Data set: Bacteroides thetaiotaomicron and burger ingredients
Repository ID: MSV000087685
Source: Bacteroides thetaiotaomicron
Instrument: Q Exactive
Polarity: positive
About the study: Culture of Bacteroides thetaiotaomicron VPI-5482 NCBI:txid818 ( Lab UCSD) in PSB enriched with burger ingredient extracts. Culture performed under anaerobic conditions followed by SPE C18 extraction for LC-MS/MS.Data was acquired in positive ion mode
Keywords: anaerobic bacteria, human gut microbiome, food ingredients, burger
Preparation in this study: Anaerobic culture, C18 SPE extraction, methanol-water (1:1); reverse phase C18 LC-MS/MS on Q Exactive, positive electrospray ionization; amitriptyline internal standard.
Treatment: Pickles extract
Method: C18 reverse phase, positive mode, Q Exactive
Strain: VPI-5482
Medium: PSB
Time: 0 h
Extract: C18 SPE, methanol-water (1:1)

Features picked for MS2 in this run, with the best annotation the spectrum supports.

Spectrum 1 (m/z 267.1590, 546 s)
67.0546 [3]
79.0545 [4] "C6H7+ (C9H16O4 lost)"
81.0701 [8] "C6H9+ (C9H14O4 lost)"
95.0857 [5] "C7H11+ (C8H12O4 lost)"
107.0856 [12] "C8H11+ (C7H12O4 lost)"
109.0648 [4]
111.0442 [11] "C6H7O2+ (C9H16O2 lost)"
119.0856 [4] "C9H11+ (C6H12O4 lost)"
125.0598 [5] "C7H9O2+ (C8H14O2 lost)"
135.0804 [3]
137.0598 [100] "C8H9O2+ (C7H14O2 lost)"
149.0964 [3]
151.0756 [4]
161.0965 [3]
175.1483 [7] "C13H19+ (C2H4O4 lost)"
185.1327 [8] "C14H17+ (CH6O4 lost)"
203.1432 [11] "C14H19O+ (CH2O2 + H2O lost)"
213.1276 [9] "C15H17O+ (3 H2O lost)"
221.1538 [7] "C14H21O2+ (CH2O2 lost)"
231.1380 [6] "C15H19O2+ (2 H2O lost)"
249.1488 [37] "C15H21O3+ (H2O lost)"
267.1591 [34] "C15H23O4+ (precursor)"
ID: The ion is C15H23O4+.

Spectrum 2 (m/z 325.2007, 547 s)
81.0702 [32] "C6H9+"
83.0494 [25] "C5H7O+"
91.0544 [23] "C7H7+"
93.0700 [31] "C7H9+"
95.0856 [33] "C7H11+"
97.0648 [23] "C6H9O+"
107.0859 [28] "C8H11+"
109.0649 [30] "C7H9O+"
109.1012 [35] "C8H13+"
113.0601 [22] "C6H9O2+"
119.0860 [29] "C9H11+"
121.0651 [21] "C8H9O+"
123.0807 [26] "C8H11O+"
133.1013 [31] "C10H13+ (C8H16O5 lost)"
135.0809 [19] "C9H11O+ (C9H18O4 lost)"
137.0965 [22] "C9H13O+ (C9H16O4 lost)"
151.1121 [25] "C10H15O+ (C8H14O4 lost)"
159.0809 [24] "C11H11O+ (C7H18O4 lost)"
271.1697 [29] "C18H23O2+ (3 H2O lost)"
289.1802 [100] "C18H25O3+ (2 H2O lost)"
293.1184 [37]
307.1899 [49] "C18H27O4+ (H2O lost)"
ID: The ion is C18H29O5+.

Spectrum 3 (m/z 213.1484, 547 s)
55.0548 [8] "C4H7+ (C8H14O3 lost)"
67.0547 [63] "C5H7+ (C7H14O3 lost)"
69.0703 [18] "C5H9+ (C7H12O3 lost)"
79.0545 [23] "C6H7+ (C6H14O3 lost)"
81.0701 [100] "C6H9+ (C6H12O3 lost)"
83.0494 [7] "C5H7O+ (C7H14O2 lost)"
83.0857 [24] "C6H11+ (C6H10O3 lost)"
91.0543 [15] "C7H7+ (C5H14O3 lost)"
93.0700 [61] "C7H9+ (C5H12O3 lost)"
95.0856 [25] "C7H11+ (C5H10O3 lost)"
97.0649 [16] "C6H9O+ (C6H12O2 lost)"
107.0856 [33] "C8H11+ (C4H10O3 lost)"
111.0806 [10] "C7H11O+ (C5H10O2 lost)"
117.0699 [14] "C9H9+ (C3H12O3 lost)"
121.1013 [23] "C9H13+ (C3H8O3 lost)"
131.0857 [14] "C10H11+ (C2H10O3 lost)"
133.1014 [27] "C10H13+ (C2H8O3 lost)"
135.1170 [28] "C10H15+ (C2H6O3 lost)"
149.1327 [61] "C11H17+ (CH2O2 + H2O lost)"
159.1171 [33] "C12H15+ (3 H2O lost)"
177.1276 [14] "C12H17O+ (2 H2O lost)"
195.1381 [17] "C12H19O2+ (H2O lost)"
ID: The ion is C12H21O3+.

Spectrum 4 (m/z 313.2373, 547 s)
55.0548 [21] "C4H7+"
67.0547 [40] "C5H7+"
69.0703 [30] "C5H9+"
79.0545 [22] "C6H7+"
81.0701 [50] "C6H9+"
83.0858 [28] "C6H11+"
93.0700 [41] "C7H9+"
95.0856 [41] "C7H11+"
97.1013 [30] "C7H13+"
107.0857 [34] "C8H11+"
109.1013 [40] "C8H13+"
119.0857 [21] "C9H11+ (C9H22O4 lost)"
121.1013 [35] "C9H13+ (C9H20O4 lost)"
125.0962 [31] "C8H13O+ (C10H20O3 lost)"
133.1013 [23] "C10H13+ (C8H20O4 lost)"
135.1169 [26] "C10H15+ (C8H18O4 lost)"
139.1118 [29] "C9H15O+ (C9H18O3 lost)"
147.1169 [28] "C11H15+ (C7H18O4 lost)"
149.1329 [23] "C11H17+ (C7H16O4 lost)"
165.1275 [24] "C11H17O+ (C7H16O3 lost)"
277.2166 [100] "C18H29O2+ (2 H2O lost)"
295.2271 [63] "C18H31O3+ (H2O lost)"
ID: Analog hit: FA 18:2;O3 | [M+H-H2O]+ | delta +2.0157 | +H2. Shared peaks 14, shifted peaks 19. Ion formula C18H33O4+. Suggests two more hydrogens (a reduced form). The scaffold is a hypothesis.

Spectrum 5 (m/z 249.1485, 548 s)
67.0547 [5] "C5H7+ (C10H14O3 lost)"
79.0545 [9] "C6H7+ (C9H14O3 lost)"
81.0701 [15] "C6H9+ (C9H12O3 lost)"
83.0496 [4]
93.0699 [5] "C7H9+ (C8H12O3 lost)"
95.0857 [7] "C7H11+ (C8H10O3 lost)"
107.0857 [17] "C8H11+ (C7H10O3 lost)"
109.0648 [6] "C7H9O+ (C8H12O2 lost)"
109.1011 [4] "C8H13+ (C7H8O3 lost)"
111.0441 [10] "C6H7O2+ (C9H14O lost)"
119.0858 [6] "C9H11+ (C6H10O3 lost)"
125.0598 [4] "C7H9O2+ (C8H12O lost)"
133.1013 [4] "C10H13+ (C5H8O3 lost)"
137.0599 [100] "C8H9O2+ (C7H12O lost)"
151.0754 [9] "C9H11O2+ (C6H10O lost)"
161.0967 [4]
175.1481 [6] "C13H19+ (C2H2O3 lost)"
185.1324 [10] "C14H17+ (CH2O2 + H2O lost)"
203.1432 [8] "C14H19O+ (CH2O2 lost)"
213.1278 [7] "C15H17O+ (2 H2O lost)"
231.1382 [6] "C15H19O2+ (H2O lost)"
249.1486 [14] "C15H21O3+ (precursor)"
ID: The ion is C15H21O3+.

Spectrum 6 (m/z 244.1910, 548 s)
67.0547 [3]
69.0702 [2]
81.0701 [8] "C6H9+ (C7H17NO3 lost)"
83.0858 [7] "C6H11+ (C7H15NO3 lost)"
93.0700 [3]
95.0856 [7] "C7H11+ (C6H15NO3 lost)"
97.0649 [2]
97.1013 [5] "C7H13+ (C6H13NO3 lost)"
107.0856 [5] "C8H11+ (C5H15NO3 lost)"
111.0807 [2]
121.1013 [5] "C9H13+ (C4H13NO3 lost)"
124.1119 [2]
163.1484 [14] "C12H19+ (CH7NO3 lost)"
173.1328 [4]
180.1748 [27] "C12H22N+ (CH2O2 + H2O lost)"
181.1590 [5] "C12H21O+ (CH5NO2 lost)"
198.1853 [4] "C12H24NO+ (CH2O2 lost)"
208.1698 [13] "C13H22NO+ (2 H2O lost)"
226.1804 [100] "C13H24NO2+ (H2O lost)"
ID: Ion C13H26NO3+, likely [M+H]+ of C13H25NO3; structure open. Likely class: Fatty Acyls.
Ranked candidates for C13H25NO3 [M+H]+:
13-amino-13-oxotridecanoic acid, NC(=O)CCCCCCCCCCCC(=O)O (in silico), p=21%
something else, p=79%

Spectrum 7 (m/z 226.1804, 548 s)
55.0548 [10] "C4H7+ (C9H17NO2 lost)"
67.0546 [13] "C5H7+ (C8H17NO2 lost)"
69.0703 [10] "C5H9+ (C8H15NO2 lost)"
81.0702 [29] "C6H9+ (C7H15NO2 lost)"
83.0858 [28] "C6H11+ (C7H13NO2 lost)"
93.0700 [11] "C7H9+ (C6H15NO2 lost)"
95.0856 [22] "C7H11+ (C6H13NO2 lost)"
97.1013 [17] "C7H13+ (C6H11NO2 lost)"
107.0856 [20] "C8H11+ (C5H13NO2 lost)"
109.1014 [8] "C8H13+ (C5H11NO2 lost)"
121.1012 [15] "C9H13+ (C4H11NO2 lost)"
124.1124 [8] "C8H14N+ (C5H10O2 lost)"
163.1483 [33] "C12H19+ (CH5NO2 lost)"
173.1326 [8] "C13H17+ (2 H2O + NH3 lost)"
176.0961 [19]
180.1749 [70] "C12H22N+ (CH2O2 lost)"
181.1590 [10] "C12H21O+ (CH3NO lost)"
185.1014 [25]
194.1066 [15]
198.1857 [9] "C12H24NO+ (CO lost)"
208.1698 [21] "C13H22NO+ (H2O lost)"
226.1804 [100] "C13H24NO2+ (precursor)"
ID: The ion is C13H24NO2+.

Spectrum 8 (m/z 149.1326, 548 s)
55.0548 [2] "C4H7+ (C7H10 lost)"
67.0547 [20] "C5H7+ (C6H10 lost)"
69.0703 [6] "C5H9+ (C6H8 lost)"
79.0545 [13] "C6H7+ (C5H10 lost)"
81.0701 [42] "C6H9+ (C5H8 lost)"
83.0857 [3] "C6H11+ (C5H6 lost)"
91.0543 [2] "C7H7+ (C4H10 lost)"
93.0700 [36] "C7H9+ (C4H8 lost)"
95.0856 [5] "C7H11+ (C4H6 lost)"
107.0856 [36] "C8H11+ (C3H6 lost)"
121.1012 [15] "C9H13+ (C2H4 lost)"
149.1327 [100] "C11H17+ (precursor)"
ID: The ion is C11H17+.

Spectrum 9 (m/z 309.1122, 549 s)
107.0493 [5] "C7H7O+"
119.0492 [4] "C8H7O+ (C11H10O3 lost)"
121.0286 [3] "C7H5O2+ (C12H12O2 lost)"
121.0649 [6] "C8H9O+ (C11H8O3 lost)"
131.0493 [13] "C9H7O+ (C10H10O3 lost)"
147.0442 [100] "C9H7O2+ (C10H10O2 lost)"
189.0547 [5] "C11H9O3+ (C8H8O lost)"
225.0913 [62] "C15H13O2+ (C4H4O2 lost)"
309.1124 [21] "C19H17O4+ (precursor)"
ID: Neutral formula C19H16O4 ([M+H]+); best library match Bisdemethoxycurcumin, SMILES O=C(C=Cc1ccc(O)cc1)CC(=O)C=Cc1ccc(O)cc1. The spectrum does not separate it from 5-hydroxy-1,7-bis(4-hydroxyphenyl)hepta-1,4,6-trien-3-one (O=C(C=Cc1ccc(O)cc1)C=C(O)C=Cc1ccc(O)cc1). Belongs to Phenylpropanoids and polyketides / Diarylheptanoids.

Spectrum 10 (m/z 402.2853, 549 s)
59.0095 [2]
74.0969 [3]
81.0338 [26] "C5H5O+"
97.0646 [4]
98.9862 [2]
109.0648 [4] "C7H9O+"
119.0491 [5] "C8H7O+"
123.1172 [3]
153.0912 [100] "C9H13O2+"
167.1068 [12] "C10H15O2+"
185.1173 [10] "C10H17O3+"
289.1804 [7] "C18H25O3+ (C3H15NO3 lost)"
307.1912 [5] "C18H27O4+ (C3H13NO2 lost)"
ID: Tentative composition C21H40NO6+. Another ion of the same compound would help confirm this.

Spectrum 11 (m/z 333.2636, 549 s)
67.0547 [35] "C5H7+"
69.0703 [15] "C5H9+"
79.0545 [11] "C6H7+"
81.0701 [64] "C6H9+"
83.0858 [14] "C6H11+"
93.0701 [15] "C7H9+"
95.0856 [70] "C7H11+"
97.1014 [10] "C7H13+"
107.0856 [14] "C8H11+"
109.1013 [47] "C8H13+"
121.1012 [22] "C9H13+"
123.1169 [28] "C9H15+"
133.1011 [11] "C10H13+"
135.1170 [18] "C10H15+ (C8H22O5 lost)"
137.1324 [12] "C10H17+ (C8H20O5 lost)"
147.1170 [13] "C11H15+ (C7H22O5 lost)"
149.1326 [12] "C11H17+ (C7H20O5 lost)"
161.1326 [15] "C12H17+ (C6H20O5 lost)"
243.2113 [16] "C18H27+ (H10O5 lost)"
261.2216 [35] "C18H29O+ (H8O4 lost)"
279.2322 [100] "C18H31O2+ (3 H2O lost)"
297.2425 [13] "C18H33O3+ (2 H2O lost)"
ID: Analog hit: 13,14-dihydro Prostaglandin F1-alpha | CCCCCC(O)CCC1C(O)CC(O)C1CCCCCCC(=O)O | [M+H]+ | delta -26.0157 | -C2H2. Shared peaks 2, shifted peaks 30. That gives C18H36O5 ([M+H]+). Reads as C2H2 fewer. Treat the relationship as a lead only.

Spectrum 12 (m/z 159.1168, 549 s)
67.0546 [2] "C5H7+ (C7H8 lost)"
79.0545 [3] "C6H7+ (C6H8 lost)"
81.0700 [4] "C6H9+ (C6H6 lost)"
91.0543 [6] "C7H7+ (C5H8 lost)"
93.0700 [2] "C7H9+ (C5H6 lost)"
105.0700 [7] "C8H9+ (C4H6 lost)"
117.0699 [30] "C9H9+ (C3H6 lost)"
117.9596 [3]
129.0699 [1]
130.0778 [1]
131.0856 [33] "C10H11+ (C2H4 lost)"
144.0940 [1]
157.1018 [2]
159.1170 [100] "C12H15+ (precursor)"
ID: The ion is C12H15+.
